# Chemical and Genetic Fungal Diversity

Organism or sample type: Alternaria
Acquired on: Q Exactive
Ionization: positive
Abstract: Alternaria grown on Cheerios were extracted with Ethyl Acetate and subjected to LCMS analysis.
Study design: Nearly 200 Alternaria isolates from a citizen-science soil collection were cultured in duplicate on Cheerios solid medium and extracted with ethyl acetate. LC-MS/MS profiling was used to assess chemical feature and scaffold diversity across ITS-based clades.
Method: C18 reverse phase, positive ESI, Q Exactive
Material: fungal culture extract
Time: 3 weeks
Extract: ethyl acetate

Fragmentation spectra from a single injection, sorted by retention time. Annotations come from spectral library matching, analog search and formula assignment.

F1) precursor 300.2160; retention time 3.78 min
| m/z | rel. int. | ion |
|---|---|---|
| 282.206 | 100 | C16H28NO3+ (H2O lost) |
| 300.216 | 95 | C16H30NO4+ (precursor) |
| 86.060 | 86 | C4H8NO+ |
| 179.143 | 78 | C12H19O+ (C4H11NO3 lost) |
| 69.070 | 62 | C5H9+ |
| 151.148 | 60 | C11H19+ (C5H11NO4 lost) |
| 161.132 | 45 | C12H17+ (C4H13NO4 lost) |
| 104.070 | 44 | C4H10NO2+ (C12H20O2 lost) |
| 163.072 | 43 |  |
| 113.059 | 39 | C6H9O2+ (C10H21NO2 lost) |
| 121.101 | 37 |  |
| 95.085 | 36 | C7H11+ |
| 109.101 | 35 | C8H13+ (C8H17NO4 lost) |
| 214.143 | 34 | C11H20NO3+ (C5H10O lost) |
| 197.153 | 33 | C12H21O2+ (C4H9NO2 lost) |
| 123.116 | 30 |  |
| 139.111 | 18 | C9H15O+ (C7H15NO3 lost) |
| 137.096 | 17 | C9H13O+ (C7H17NO3 lost) |
| 81.070 | 14 | C6H9+ |
| 119.085 | 14 | C9H11+ (C7H19NO4 lost) |
| 83.085 | 13 | C6H11+ |
| 283.209 | 12 |  |
ID: The ion is C16H30NO4+.

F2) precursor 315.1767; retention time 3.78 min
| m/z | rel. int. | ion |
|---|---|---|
| 163.072 | 100 | C6H7N6+ (C6H16O4 lost) |
| 177.088 | 18 |  |
| 239.124 | 17 | C9H15N6O2+ (C3H8O2 lost) |
| 209.114 | 8 | C8H13N6O+ (C4H10O3 lost) |
| 207.098 | 6 |  |
| 164.077 | 3 |  |
| 137.096 | 3 |  |
| 275.078 | 3 |  |
| 86.060 | 2 |  |
| 121.076 | 1 |  |
| 55.030 | 1 |  |
ID: The ion is C12H23N6O4+. Another ion of the same compound would help confirm this.

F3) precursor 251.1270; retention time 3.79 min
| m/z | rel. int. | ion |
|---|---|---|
| 83.013 | 100 | C4H3O2+ (C10H16O2 lost) |
| 251.126 | 45 | C14H19O4+ (precursor) |
| 151.111 | 44 | C10H15O+ (C4H4O3 lost) |
| 233.117 | 32 | C14H17O3+ (H2O lost) |
| 69.070 | 30 | C5H9+ (C9H10O4 lost) |
| 109.065 | 30 | C7H9O+ (C7H10O3 lost) |
| 95.049 | 30 | C6H7O+ (C8H12O3 lost) |
| 137.059 | 29 | C8H9O2+ (C6H10O2 lost) |
| 205.122 | 27 | C13H17O2+ (CH2O2 lost) |
| 177.091 | 22 | C11H13O2+ (C3H6O2 lost) |
| 207.138 | 15 | C13H19O2+ (CO2 lost) |
| 191.106 | 13 | C12H15O2+ (C2H4O2 lost) |
| 81.070 | 12 | C6H9+ (C8H10O4 lost) |
| 177.127 | 12 | C12H17O+ (C2H2O3 lost) |
| 191.070 | 12 | C11H11O3+ (C3H8O lost) |
| 151.075 | 12 | C9H11O2+ (C5H8O2 lost) |
| 177.054 | 11 | C10H9O3+ (C4H10O lost) |
| 97.065 | 11 | C6H9O+ (C8H10O3 lost) |
| 107.085 | 10 | C8H11+ (C6H8O4 lost) |
| 209.080 | 10 | C11H13O4+ (C3H6 lost) |
| 153.054 | 10 | C8H9O3+ (C6H10O lost) |
| 179.070 | 10 | C10H11O3+ (C4H8O lost) |
ID: C14H19O4+; most likely C14H18O4 as [M+H]+. No structure assigned.
Candidates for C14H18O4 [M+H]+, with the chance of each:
- CC=CCCC(=O)C1=CC(C)(O)C(=O)C(C)=C1O, p=0.09
- Vertinolide, CC=CC=CC(=O)CCC1(C)OC(=O)C(C)=C1O, p=0.07
- something else, p=0.84

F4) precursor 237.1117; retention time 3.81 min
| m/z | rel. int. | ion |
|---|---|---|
| 141.054 | 100 | C7H9O3+ (C6H8O lost) |
| 125.023 | 87 | C6H5O3+ (C7H12O lost) |
| 197.080 | 65 | C10H13O4+ (C3H4 lost) |
| 97.065 | 27 | C6H9O+ (C7H8O3 lost) |
| 219.137 | 21 |  |
| 69.033 | 20 | C4H5O+ (C9H12O3 lost) |
| 95.085 | 19 | C7H11+ (C6H6O4 lost) |
| 137.060 | 19 | C8H9O2+ (C5H8O2 lost) |
| 219.101 | 18 | C13H15O3+ (H2O lost) |
| 153.054 | 16 | C8H9O3+ (C5H8O lost) |
| 163.075 | 15 | C10H11O2+ (C3H6O2 lost) |
| 121.065 | 14 | C8H9O+ (C5H8O3 lost) |
| 69.070 | 14 | C5H9+ (C8H8O4 lost) |
| 81.070 | 14 | C6H9+ (C7H8O4 lost) |
| 219.065 | 13 |  |
| 151.111 | 11 | C10H15O+ (C3H2O3 lost) |
| 237.109 | 11 | C13H17O4+ (precursor) |
| 109.065 | 10 | C7H9O+ (C6H8O3 lost) |
| 191.142 | 10 |  |
| 135.080 | 10 | C9H11O+ (C4H6O3 lost) |
| 93.070 | 9 | C7H9+ (C6H8O4 lost) |
| 79.054 | 8 | C6H7+ (C7H10O4 lost) |
ID: C13H17O4+; most likely C13H16O4 as [M+H]+. No structure assigned.
Candidates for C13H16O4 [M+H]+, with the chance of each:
- CC=CC=CC(O)Cc1cc(O)c(C)c(=O)o1, p=0.24
- 6-[(3E,5E)-2-hydroxyhepta-3,5-dienyl]-4-methoxypyran-2-one, CC=CC=CC(O)Cc1cc(OC)cc(=O)o1, p=0.04
- something else, p=0.72

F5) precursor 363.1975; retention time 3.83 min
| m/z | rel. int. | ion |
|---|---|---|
| 163.072 | 100 | C6H7N6+ |
| 207.098 | 85 |  |
| 177.088 | 73 | C7H9N6+ (C6H18O6 lost) |
| 269.135 | 31 | C10H17N6O3+ (C3H10O3 lost) |
| 239.124 | 18 |  |
| 225.109 | 16 |  |
| 287.145 | 5 | C10H19N6O4+ (C3H8O2 lost) |
| 208.102 | 4 |  |
| 283.150 | 4 |  |
| 164.077 | 3 |  |
| 178.092 | 3 |  |
| 301.161 | 2 |  |
| 193.083 | 2 |  |
| 270.138 | 2 |  |
| 322.133 | 2 |  |
| 340.143 | 2 |  |
| 255.120 | 1 |  |
| 240.127 | 1 |  |
| 95.049 | 1 |  |
| 253.141 | 1 |  |
ID: C13H27N6O6+; most likely C13H26N6O6 as [M+H]+. No structure assigned.
Candidates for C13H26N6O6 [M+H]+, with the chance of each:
- COCN(CO)c1nc(N(CO)COC)nc(N(COC)COC)n1, p=0.46
- COCN(COC)c1nc(N(CO)CO)nc(N(COC)COC)n1, p=0.23
- something else, p=0.31

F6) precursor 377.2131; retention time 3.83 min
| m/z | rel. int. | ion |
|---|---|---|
| 177.088 | 100 | C7H9N6+ |
| 207.098 | 76 | C8H11N6O+ (C6H18O5 lost) |
| 163.072 | 39 | C6H7N6+ |
| 283.151 | 16 | C11H19N6O3+ (C3H10O3 lost) |
| 269.135 | 12 |  |
| 239.125 | 11 |  |
| 253.140 | 4 |  |
| 208.102 | 4 |  |
| 178.092 | 3 |  |
| 301.162 | 1 |  |
| 284.154 | 1 |  |
| 164.077 | 1 |  |
| 165.088 | 1 |  |
| 181.049 | 1 |  |
| 312.159 | 1 |  |
ID: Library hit: COCN(CO)c1nc(N(COC)COC)nc(N(COC)COC)n1; C14H28N6O6; [M+H]+.

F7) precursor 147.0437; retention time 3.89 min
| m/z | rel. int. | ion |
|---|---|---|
| 147.044 | 100 | C9H7O2+ (precursor) |
| 119.049 | 81 | C8H7O+ (CO lost) |
| 91.054 | 22 | C7H7+ (C2O2 lost) |
| 105.070 | 6 |  |
| 119.085 | 5 |  |
| 118.065 | 5 |  |
| 120.052 | 4 |  |
| 123.964 | 3 |  |
| 103.054 | 1 |  |
ID: The ion is C9H7O2+.

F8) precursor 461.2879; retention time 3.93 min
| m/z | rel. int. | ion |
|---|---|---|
| 443.278 | 100 | C27H39O5+ (H2O lost) |
| 461.289 | 79 | C27H41O6+ (precursor) |
| 85.065 | 73 | C5H9O+ |
| 113.059 | 69 | C6H9O2+ |
| 301.179 | 68 | C19H25O3+ (C8H16O3 lost) |
| 313.215 | 66 | C21H29O2+ (C6H12O4 lost) |
| 425.267 | 53 | C27H37O4+ (2 H2O lost) |
| 283.168 | 41 | C19H23O2+ (C8H18O4 lost) |
| 95.049 | 32 | C6H7O+ |
| 265.158 | 31 |  |
| 407.257 | 31 | C27H35O3+ (3 H2O lost) |
| 385.236 | 31 | C24H33O4+ (C3H8O2 lost) |
| 295.205 | 29 | C21H27O+ (C6H14O5 lost) |
| 67.054 | 23 | C5H7+ |
| 367.225 | 19 | C24H31O3+ (C3H10O3 lost) |
| 97.065 | 17 | C6H9O+ |
| 331.227 | 15 | C21H31O3+ (C6H10O3 lost) |
| 95.085 | 15 | C7H11+ |
| 107.085 | 15 | C8H11+ |
| 133.101 | 14 | C10H13+ |
| 444.281 | 14 |  |
| 161.095 | 14 | C11H13O+ |
ID: The ion is C27H41O6+. Class: Steroids and steroid derivatives.

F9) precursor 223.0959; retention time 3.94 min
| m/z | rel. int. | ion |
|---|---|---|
| 95.049 | 100 | C6H7O+ (C6H8O3 lost) |
| 223.096 | 67 | C12H15O4+ (precursor) |
| 163.075 | 38 | C10H11O2+ (C2H4O2 lost) |
| 67.054 | 12 | C5H7+ (C7H8O4 lost) |
| 113.023 | 11 | C5H5O3+ (C7H10O lost) |
| 205.085 | 6 | C12H13O3+ (H2O lost) |
| 85.028 | 6 | C4H5O2+ (C8H10O2 lost) |
| 93.070 | 5 | C7H9+ (C5H6O4 lost) |
| 109.064 | 5 | C7H9O+ (C5H6O3 lost) |
| 183.101 | 5 |  |
| 177.127 | 5 |  |
| 137.059 | 5 | C8H9O2+ (C4H6O2 lost) |
| 69.070 | 5 | C5H9+ (C7H6O4 lost) |
| 135.080 | 5 | C9H11O+ (C3H4O3 lost) |
| 145.064 | 4 | C10H9O+ (C2H6O3 lost) |
| 163.111 | 4 |  |
| 107.085 | 4 | C8H11+ (C4H4O4 lost) |
| 81.070 | 4 |  |
| 119.049 | 4 |  |
| 181.085 | 3 |  |
| 177.091 | 3 |  |
| 205.121 | 3 |  |
ID: The ion is C12H15O4+.

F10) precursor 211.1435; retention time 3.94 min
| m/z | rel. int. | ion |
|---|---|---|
| 84.081 | 100 | C5H10N+ (C6H9NO2 lost) |
| 211.144 | 44 | C11H19N2O2+ (precursor) |
| 95.085 | 23 | C7H11+ (C4H8N2O2 lost) |
| 57.070 | 20 | C4H9+ (C7H10N2O2 lost) |
| 193.122 | 12 |  |
| 81.070 | 12 | C6H9+ (C5H10N2O2 lost) |
| 170.081 | 11 |  |
| 107.085 | 11 | C8H11+ (C3H8N2O2 lost) |
| 137.096 | 10 | C9H13O+ (C2H6N2O lost) |
| 109.101 | 10 | C8H13+ (C3H6N2O2 lost) |
| 147.116 | 10 |  |
| 67.054 | 10 | C5H7+ (C6H12N2O2 lost) |
| 55.054 | 10 | C4H7+ (C7H12N2O2 lost) |
| 165.127 | 9 |  |
| 85.065 | 8 | C5H9O+ (C6H10N2O lost) |
| 151.111 | 8 | C10H15O+ (CH4N2O lost) |
| 71.049 | 8 | C4H7O+ (C7H12N2O lost) |
| 128.070 | 8 | C6H10NO2+ (C5H9N lost) |
| 69.070 | 8 | C5H9+ (C6H10N2O2 lost) |
| 83.049 | 7 | C5H7O+ (C6H12N2O lost) |
| 93.070 | 7 | C7H9+ (C4H10N2O2 lost) |
| 133.101 | 7 | C10H13+ (CH6N2O2 lost) |
ID: The ion is C11H19N2O2+.

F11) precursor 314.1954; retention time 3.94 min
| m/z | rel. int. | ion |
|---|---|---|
| 149.132 | 100 | C11H17+ (C5H11NO5 lost) |
| 163.072 | 39 |  |
| 314.196 | 37 | C16H28NO5+ (precursor) |
| 109.101 | 35 | C8H13+ |
| 86.060 | 33 | C4H8NO+ |
| 193.122 | 29 | C12H17O2+ (C4H11NO3 lost) |
| 105.070 | 29 | C8H9+ |
| 177.088 | 26 |  |
| 122.096 | 25 | C8H12N+ (C8H16O5 lost) |
| 177.127 | 23 | C12H17O+ (C4H11NO4 lost) |
| 121.101 | 23 |  |
| 165.127 | 21 | C11H17O+ (C5H11NO4 lost) |
| 167.143 | 19 | C11H19O+ (C5H9NO4 lost) |
| 107.085 | 17 | C8H11+ |
| 147.116 | 13 | C11H15+ (C5H13NO5 lost) |
| 195.138 | 13 | C12H19O2+ (C4H9NO3 lost) |
| 159.117 | 12 | C12H15+ (C4H13NO5 lost) |
| 207.099 | 11 |  |
| 147.080 | 10 | C10H11O+ (C6H17NO4 lost) |
| 296.190 | 10 |  |
| 102.055 | 10 | C4H8NO2+ |
| 175.111 | 9 |  |
ID: The ion is C16H28NO5+.

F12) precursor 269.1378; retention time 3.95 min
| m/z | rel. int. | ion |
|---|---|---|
| 137.132 | 100 | C10H17+ (C4H4O5 lost) |
| 109.065 | 91 | C7H9O+ (C7H12O4 lost) |
| 251.127 | 76 | C14H19O4+ (H2O lost) |
| 127.039 | 73 | C6H7O3+ (C8H14O2 lost) |
| 81.070 | 69 | C6H9+ (C8H12O5 lost) |
| 141.091 | 66 | C8H13O2+ (C6H8O3 lost) |
| 151.111 | 64 | C10H15O+ (C4H6O4 lost) |
| 86.060 | 63 |  |
| 109.101 | 63 | C8H13+ (C6H8O5 lost) |
| 83.013 | 62 | C4H3O2+ (C10H18O3 lost) |
| 205.122 | 59 | C13H17O2+ (CH2O2 + H2O lost) |
| 95.085 | 59 | C7H11+ (C7H10O5 lost) |
| 125.096 | 57 | C8H13O+ (C6H8O4 lost) |
| 69.070 | 53 | C5H9+ |
| 233.117 | 52 | C14H17O3+ (2 H2O lost) |
| 165.127 | 50 | C11H17O+ (C3H4O4 lost) |
| 123.080 | 46 | C8H11O+ (C6H10O4 lost) |
| 95.049 | 45 | C6H7O+ (C8H14O4 lost) |
| 177.090 | 36 | C11H13O2+ (C3H8O3 lost) |
| 207.137 | 32 | C13H19O2+ (CH2O3 lost) |
| 167.143 | 30 | C11H19O+ (C3H2O4 lost) |
| 137.059 | 29 | C8H9O2+ (C6H12O3 lost) |
ID: The ion is C14H21O5+.

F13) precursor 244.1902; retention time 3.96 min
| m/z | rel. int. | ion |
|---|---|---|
| 127.111 | 100 | C8H15O+ (C5H11NO2 lost) |
| 244.190 | 71 | C13H26NO3+ (precursor) |
| 226.180 | 49 | C13H24NO2+ (H2O lost) |
| 109.101 | 36 | C8H13+ (C5H13NO3 lost) |
| 62.060 | 19 | C2H8NO+ (C11H18O2 lost) |
| 71.049 | 15 | C4H7O+ (C9H19NO2 lost) |
| 97.065 | 13 | C6H9O+ (C7H17NO2 lost) |
| 95.085 | 12 | C7H11+ (C6H15NO3 lost) |
| 181.122 | 11 | C11H17O2+ (C2H9NO lost) |
| 137.132 | 10 | C10H17+ (C3H9NO3 lost) |
| 81.070 | 10 | C6H9+ (C7H17NO3 lost) |
| 147.117 | 10 | C11H15+ (C2H11NO3 lost) |
| 69.070 | 10 | C5H9+ (C8H17NO3 lost) |
| 83.085 | 9 | C6H11+ (C7H15NO3 lost) |
| 93.070 | 8 | C7H9+ (C6H17NO3 lost) |
| 121.101 | 8 |  |
| 107.085 | 7 | C8H11+ (C5H15NO3 lost) |
| 163.111 | 7 | C11H15O+ (C2H11NO2 lost) |
| 193.122 | 7 |  |
| 165.127 | 7 | C11H17O+ (C2H9NO2 lost) |
| 105.070 | 7 | C8H9+ (C5H17NO3 lost) |
| 191.106 | 7 |  |
ID: Best ion formula, uncertain: C13H26NO3+.

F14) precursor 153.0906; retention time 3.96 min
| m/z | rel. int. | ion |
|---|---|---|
| 111.044 | 100 | C6H7O2+ (C3H6 lost) |
| 95.085 | 64 | C7H11+ (C2H2O2 lost) |
| 107.085 | 56 | C8H11+ (CH2O2 lost) |
| 67.054 | 40 | C5H7+ (C4H6O2 lost) |
| 153.091 | 35 | C9H13O2+ (precursor) |
| 69.070 | 26 | C5H9+ (C4H4O2 lost) |
| 71.049 | 25 | C4H7O+ (C5H6O lost) |
| 110.060 | 23 |  |
| 93.070 | 21 | C7H9+ (C2H4O2 lost) |
| 135.080 | 19 | C9H11O+ (H2O lost) |
| 79.054 | 17 | C6H7+ (C3H6O2 lost) |
| 83.049 | 17 | C5H7O+ (C4H6O lost) |
| 83.085 | 16 | C6H11+ (C3H2O2 lost) |
| 135.117 | 14 |  |
| 97.065 | 13 | C6H9O+ (C3H4O lost) |
| 81.070 | 13 | C6H9+ (C3H4O2 lost) |
| 111.080 | 12 | C7H11O+ (C2H2O lost) |
| 125.059 | 12 | C7H9O2+ (C2H4 lost) |
| 109.101 | 10 | C8H13+ (CO2 lost) |
| 125.096 | 9 | C8H13O+ (CO lost) |
| 55.054 | 9 | C4H7+ (C5H6O2 lost) |
| 135.044 | 7 |  |
ID: The ion is C9H13O2+.

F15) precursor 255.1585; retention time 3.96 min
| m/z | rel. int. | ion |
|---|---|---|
| 167.070 | 100 | C9H11O3+ (C5H12O lost) |
| 237.148 | 86 | C14H21O3+ (H2O lost) |
| 139.075 | 15 | C8H11O2+ (C6H12O2 lost) |
| 255.158 | 9 | C14H23O4+ (precursor) |
| 169.085 | 8 | C9H13O3+ (C5H10O lost) |
| 238.151 | 7 |  |
| 153.054 | 7 | C8H9O3+ (C6H14O lost) |
| 111.080 | 7 | C7H11O+ (C7H12O3 lost) |
| 168.075 | 7 |  |
| 69.070 | 5 | C5H9+ (C9H14O4 lost) |
| 155.070 | 4 | C8H11O3+ (C6H12O lost) |
| 125.059 | 4 | C7H9O2+ (C7H14O2 lost) |
| 139.111 | 3 |  |
| 191.143 | 3 |  |
| 149.059 | 3 |  |
| 181.122 | 3 |  |
| 219.137 | 3 |  |
| 83.085 | 3 |  |
| 121.101 | 2 |  |
| 181.086 | 2 |  |
| 97.101 | 2 |  |
| 95.085 | 2 |  |
ID: The ion is C14H23O4+.

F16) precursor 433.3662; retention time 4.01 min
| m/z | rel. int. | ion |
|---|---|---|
| 121.101 | 100 |  |
| 95.085 | 97 | C7H11+ |
| 109.101 | 95 | C8H13+ |
| 135.117 | 88 | C10H15+ |
| 95.049 | 77 | C6H7O+ |
| 81.070 | 74 | C6H9+ |
| 149.132 | 66 | C11H17+ |
| 107.085 | 63 | C8H11+ |
| 133.101 | 57 | C10H13+ |
| 93.070 | 53 | C7H9+ |
| 119.085 | 47 | C9H11+ |
| 147.116 | 43 | C11H15+ |
| 161.132 | 43 | C12H17+ |
| 123.116 | 41 |  |
| 163.148 | 41 | C12H19+ |
| 189.163 | 39 | C14H21+ |
| 203.179 | 38 | C15H23+ |
| 153.127 | 38 | C10H17O+ |
| 175.148 | 37 | C13H19+ |
| 127.111 | 35 | C8H15O+ |
| 67.054 | 33 | C5H7+ |
| 113.096 | 30 | C7H13O+ |
ID: The ion is C28H49O3+.

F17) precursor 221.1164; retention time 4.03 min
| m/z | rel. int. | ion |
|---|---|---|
| 111.044 | 100 | C6H7O2+ (C7H10O lost) |
| 95.049 | 99 | C6H7O+ (C7H10O2 lost) |
| 221.115 | 63 | C13H17O3+ (precursor) |
| 69.033 | 57 | C4H5O+ (C9H12O2 lost) |
| 67.054 | 54 | C5H7+ (C8H10O3 lost) |
| 175.111 | 48 | C12H15O+ (CH2O2 lost) |
| 161.132 | 45 |  |
| 119.085 | 45 | C9H11+ (C4H6O3 lost) |
| 81.070 | 40 | C6H9+ (C7H8O3 lost) |
| 175.075 | 36 | C11H11O2+ (C2H6O lost) |
| 105.070 | 34 | C8H9+ (C5H8O3 lost) |
| 203.106 | 33 | C13H15O2+ (H2O lost) |
| 83.049 | 32 | C5H7O+ (C8H10O2 lost) |
| 161.096 | 31 | C11H13O+ (C2H4O2 lost) |
| 147.080 | 31 | C10H11O+ (C3H6O2 lost) |
| 107.085 | 30 | C8H11+ (C5H6O3 lost) |
| 93.070 | 29 | C7H9+ (C6H8O3 lost) |
| 203.142 | 28 |  |
| 133.101 | 26 | C10H13+ (C3H4O3 lost) |
| 147.117 | 24 | C11H15+ (C2H2O3 lost) |
| 157.101 | 24 | C12H13+ (CH2O2 + H2O lost) |
| 193.086 | 22 | C11H13O3+ (C2H4 lost) |
ID: The ion is C13H17O3+.

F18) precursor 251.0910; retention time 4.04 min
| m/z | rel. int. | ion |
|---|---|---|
| 251.091 | 100 | C13H15O5+ (precursor) |
| 139.039 | 93 | C7H7O3+ (C6H8O2 lost) |
| 155.070 | 19 | C8H11O3+ (C5H4O2 lost) |
| 83.049 | 17 | C5H7O+ (C8H8O4 lost) |
| 137.059 | 13 | C8H9O2+ (C5H6O3 lost) |
| 125.023 | 11 | C6H5O3+ (C7H10O2 lost) |
| 69.070 | 11 | C5H9+ (C8H6O5 lost) |
| 191.070 | 10 | C11H11O3+ (C2H4O2 lost) |
| 83.013 | 7 | C4H3O2+ (C9H12O3 lost) |
| 109.065 | 7 | C7H9O+ (C6H6O4 lost) |
| 233.116 | 7 |  |
| 233.080 | 6 | C13H13O4+ (H2O lost) |
| 95.049 | 6 | C6H7O+ (C7H8O4 lost) |
| 153.054 | 5 | C8H9O3+ (C5H6O2 lost) |
| 205.085 | 5 | C12H13O3+ (CH2O2 lost) |
| 193.086 | 5 | C11H13O3+ (C2H2O2 lost) |
| 209.116 | 5 |  |
| 177.090 | 5 | C11H13O2+ (C2H2O3 lost) |
| 205.121 | 5 |  |
| 81.070 | 4 | C6H9+ (C7H6O5 lost) |
| 95.085 | 4 | C7H11+ (C6H4O5 lost) |
| 93.070 | 4 | C7H9+ (C6H6O5 lost) |
ID: The ion is C13H15O5+.

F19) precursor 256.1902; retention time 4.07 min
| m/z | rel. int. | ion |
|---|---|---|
| 111.080 | 100 | C7H11O+ (C7H15NO2 lost) |
| 256.190 | 99 | C14H26NO3+ (precursor) |
| 181.158 | 97 | C12H21O+ (C2H5NO2 lost) |
| 69.070 | 95 | C5H9+ (C9H17NO3 lost) |
| 167.070 | 87 |  |
| 163.148 | 80 | C12H19+ (C2H7NO3 lost) |
| 76.039 | 57 | C2H6NO2+ (C12H20O lost) |
| 97.101 | 56 | C7H13+ (C7H13NO3 lost) |
| 170.060 | 50 |  |
| 237.148 | 48 |  |
| 121.101 | 44 |  |
| 107.085 | 41 | C8H11+ (C6H15NO3 lost) |
| 83.085 | 40 | C6H11+ (C8H15NO3 lost) |
| 95.085 | 35 | C7H11+ (C7H15NO3 lost) |
| 84.044 | 28 | C4H6NO+ (C10H20O2 lost) |
| 109.101 | 27 | C8H13+ (C6H13NO3 lost) |
| 126.091 | 25 | C7H12NO+ (C7H14O2 lost) |
| 123.117 | 24 |  |
| 125.096 | 21 | C8H13O+ (C6H13NO2 lost) |
| 85.065 | 19 | C5H9O+ (C9H17NO2 lost) |
| 81.070 | 19 | C6H9+ (C8H17NO3 lost) |
| 171.064 | 18 |  |
ID: The ion is C14H26NO3+.

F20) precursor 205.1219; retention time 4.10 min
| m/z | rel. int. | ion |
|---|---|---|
| 145.101 | 100 | C11H13+ (C2H4O2 lost) |
| 85.028 | 49 | C4H5O2+ (C9H12 lost) |
| 105.070 | 47 | C8H9+ (C5H8O2 lost) |
| 187.111 | 45 | C13H15O+ (H2O lost) |
| 205.122 | 39 | C13H17O2+ (precursor) |
| 117.070 | 32 | C9H9+ (C4H8O2 lost) |
| 131.085 | 29 | C10H11+ (C3H6O2 lost) |
| 159.116 | 26 | C12H15+ (CH2O2 lost) |
| 107.085 | 15 | C8H11+ (C5H6O2 lost) |
| 143.085 | 14 | C11H11+ (C2H6O2 lost) |
| 169.101 | 12 | C13H13+ (2 H2O lost) |
| 141.069 | 12 | C11H9+ (C2H8O2 lost) |
| 91.054 | 9 | C7H7+ (C6H10O2 lost) |
| 79.054 | 8 | C6H7+ (C7H10O2 lost) |
| 159.080 | 7 | C11H11O+ (C2H6O lost) |
| 70.065 | 7 |  |
| 177.091 | 7 | C11H13O2+ (C2H4 lost) |
| 146.104 | 6 |  |
| 119.085 | 5 | C9H11+ (C4H6O2 lost) |
| 165.102 | 5 |  |
| 67.054 | 3 |  |
| 93.070 | 3 |  |
ID: The ion is C13H17O2+.

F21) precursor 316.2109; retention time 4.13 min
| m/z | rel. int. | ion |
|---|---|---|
| 86.060 | 100 | C4H8NO+ |
| 167.143 | 26 | C11H19O+ (C5H11NO4 lost) |
| 149.132 | 17 | C11H17+ (C5H13NO5 lost) |
| 185.153 | 15 | C11H21O2+ (C5H9NO3 lost) |
| 185.070 | 5 |  |
| 316.210 | 5 | C16H30NO5+ (precursor) |
| 104.070 | 5 | C4H10NO2+ |
| 97.065 | 4 | C6H9O+ |
| 83.085 | 4 |  |
| 95.085 | 4 |  |
| 111.080 | 3 |  |
| 69.070 | 3 |  |
| 115.075 | 3 |  |
| 107.085 | 3 |  |
| 109.101 | 3 |  |
| 231.159 | 3 |  |
| 129.091 | 3 |  |
| 121.101 | 3 |  |
| 87.063 | 2 |  |
| 87.044 | 2 |  |
| 71.085 | 2 |  |
| 93.070 | 2 |  |
ID: C16H30NO5+; most likely C16H29NO5 as [M+H]+. No structure assigned. Class: Carboxylic acids and derivatives.
Candidates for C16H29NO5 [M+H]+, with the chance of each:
- O=C(O)CCCCCCCCCCC(=O)NCCCC(=O)O (in silico), p=0.11
- something else, p=0.89

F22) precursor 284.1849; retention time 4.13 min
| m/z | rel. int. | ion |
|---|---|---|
| 149.132 | 100 | C11H17+ (C4H9NO4 lost) |
| 109.101 | 35 | C8H13+ (C7H13NO4 lost) |
| 167.143 | 24 | C11H19O+ (C4H7NO3 lost) |
| 177.127 | 23 | C12H17O+ (C3H9NO3 lost) |
| 121.101 | 22 |  |
| 86.060 | 20 | C4H8NO+ (C11H18O3 lost) |
| 284.185 | 18 | C15H26NO4+ (precursor) |
| 107.085 | 16 | C8H11+ (C7H15NO4 lost) |
| 195.137 | 16 | C12H19O2+ (C3H7NO2 lost) |
| 104.070 | 13 | C4H10NO2+ (C11H16O2 lost) |
| 69.070 | 10 | C5H9+ |
| 159.116 | 10 | C12H15+ (C3H11NO4 lost) |
| 111.080 | 7 | C7H11O+ (C8H15NO3 lost) |
| 83.085 | 7 | C6H11+ |
| 163.148 | 7 | C12H19+ (C3H7NO4 lost) |
| 150.135 | 6 |  |
| 266.174 | 6 | C15H24NO3+ (H2O lost) |
| 181.158 | 5 | C12H21O+ (C3H5NO3 lost) |
| 95.085 | 5 | C7H11+ (C8H15NO4 lost) |
| 123.116 | 5 |  |
| 93.070 | 4 | C7H9+ (C8H17NO4 lost) |
| 97.101 | 4 | C7H13+ (C8H13NO4 lost) |
ID: The ion is C15H26NO4+.

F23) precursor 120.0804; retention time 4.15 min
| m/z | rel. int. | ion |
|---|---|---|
| 120.080 | 100 | C8H10N+ (precursor) |
| 93.070 | 65 | C7H9+ (HCN lost) |
| 92.049 | 62 | C6H6N+ (C2H4 lost) |
| 91.054 | 39 | C7H7+ (CH3N lost) |
| 103.054 | 23 | C8H7+ (NH3 lost) |
| 79.054 | 20 | C6H7+ (C2H3N lost) |
| 105.070 | 14 |  |
| 65.039 | 11 | C5H5+ (C3H5N lost) |
| 95.049 | 9 |  |
| 53.039 | 5 | C4H5+ (C4H5N lost) |
| 55.054 | 4 | C4H7+ (C4H3N lost) |
| 55.018 | 3 |  |
| 67.054 | 3 | C5H7+ (C3H3N lost) |
| 105.045 | 2 |  |
| 117.069 | 1 |  |
| 110.060 | 1 |  |
| 60.044 | 1 |  |
| 93.033 | 1 |  |
| 104.057 | 1 |  |
ID: The ion is C8H10N+.

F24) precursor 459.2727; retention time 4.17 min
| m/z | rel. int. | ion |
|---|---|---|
| 283.168 | 100 | C19H23O2+ (C8H16O4 lost) |
| 83.049 | 89 | C5H7O+ |
| 223.148 | 46 | C17H19+ |
| 265.158 | 39 | C19H21O+ (C8H18O5 lost) |
| 111.044 | 38 | C6H7O2+ |
| 459.272 | 35 | C27H39O6+ (precursor) |
| 441.261 | 31 | C27H37O5+ (H2O lost) |
| 85.065 | 28 | C5H9O+ |
| 113.059 | 28 | C6H9O2+ |
| 55.054 | 26 | C4H7+ |
| 191.106 | 23 | C12H15O2+ |
| 183.116 | 23 | C14H15+ |
| 169.101 | 22 | C13H13+ |
| 221.132 | 18 | C17H17+ |
| 161.096 | 17 | C11H13O+ |
| 109.064 | 17 | C7H9O+ |
| 81.070 | 17 | C6H9+ |
| 195.116 | 17 | C15H15+ |
| 423.251 | 17 | C27H35O4+ (2 H2O lost) |
| 210.139 | 17 | C16H18+• |
| 129.054 | 17 | C6H9O3+ |
| 281.153 | 15 | C19H21O2+ (C8H18O4 lost) |
ID: The ion is C27H39O6+. Class: Steroids and steroid derivatives.

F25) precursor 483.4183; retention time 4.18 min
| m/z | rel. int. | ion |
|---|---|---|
| 95.085 | 100 | C7H11+ |
| 121.101 | 99 |  |
| 109.101 | 94 | C8H13+ |
| 135.116 | 76 | C10H15+ |
| 81.070 | 71 | C6H9+ |
| 149.132 | 61 | C11H17+ |
| 107.085 | 59 | C8H11+ |
| 93.070 | 50 | C7H9+ |
| 133.101 | 45 | C10H13+ |
| 123.116 | 44 |  |
| 147.116 | 42 | C11H15+ |
| 161.132 | 42 | C12H17+ |
| 163.148 | 41 | C12H19+ |
| 119.085 | 39 | C9H11+ |
| 175.148 | 37 | C13H19+ |
| 189.163 | 36 | C14H21+ |
| 127.111 | 36 | C8H15O+ |
| 153.127 | 28 | C10H17O+ |
| 203.179 | 27 | C15H23+ |
| 105.070 | 24 | C8H9+ |
| 71.049 | 24 |  |
| 173.132 | 24 | C13H17+ |
ID: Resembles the [M+H-2H2O]+ spectrum of Protopanaxadiol (CC(C)=CCCC(C)(O)C1CCC2(C)C1C(O)CC1C3(C)CCC(O)C(C)(C)C3CCC12C, m/z 425.3778); the precursor differs by +C3H6O. (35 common, 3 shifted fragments) Ion formula C33H55O2+. The link is tentative.
